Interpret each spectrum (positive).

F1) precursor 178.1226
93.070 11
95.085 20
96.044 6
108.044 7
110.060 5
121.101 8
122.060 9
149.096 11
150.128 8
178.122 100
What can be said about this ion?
Fragment formulas: 150.128 C10H16N+, 149.096 C10H13O+, 122.060 C7H8NO+, 108.044 C6H6NO+, 95.085 C7H11+, 93.070 C7H9+. Composition C11H16NO+; not identified further. (p = 1.00). RT 5.5 min.

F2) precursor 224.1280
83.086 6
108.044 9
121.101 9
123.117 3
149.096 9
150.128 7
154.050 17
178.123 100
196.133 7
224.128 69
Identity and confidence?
Fragments: 178.123 C11H16NO+, 154.050 C7H8NO3+, 108.044 C6H6NO+. Composition C12H18NO3+; not identified further. (p = 1.00). RT 5.5 min.

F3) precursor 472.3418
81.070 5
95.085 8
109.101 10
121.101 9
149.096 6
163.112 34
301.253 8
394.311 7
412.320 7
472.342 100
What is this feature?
Fragments: 412.320 C27H42NO2+, 394.311 C27H40NO+, 301.253 C21H33O+, 163.112 C11H15O+, 109.101 C8H13+, 95.085 C7H11+. Tentative composition C29H46NO4+. (p = 0.89). RT 5.5 min.

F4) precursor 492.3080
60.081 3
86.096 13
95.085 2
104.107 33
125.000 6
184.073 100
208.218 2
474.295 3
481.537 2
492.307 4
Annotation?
Assigned ions: 184.073 C5H15NO4P+, 104.107 C5H14NO+. [M+H]+ of LPC 16:2, C24H46NO7P (rule-based lipid annotation). RT 5.5 min.

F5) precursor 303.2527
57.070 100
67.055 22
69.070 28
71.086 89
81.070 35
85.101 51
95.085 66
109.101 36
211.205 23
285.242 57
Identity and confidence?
C17H34O4, seen as [M+H]+: MG 14:0. RT 5.5 min.

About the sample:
Source given for the study: environmental samples
MS platform: Q Exactive
Method: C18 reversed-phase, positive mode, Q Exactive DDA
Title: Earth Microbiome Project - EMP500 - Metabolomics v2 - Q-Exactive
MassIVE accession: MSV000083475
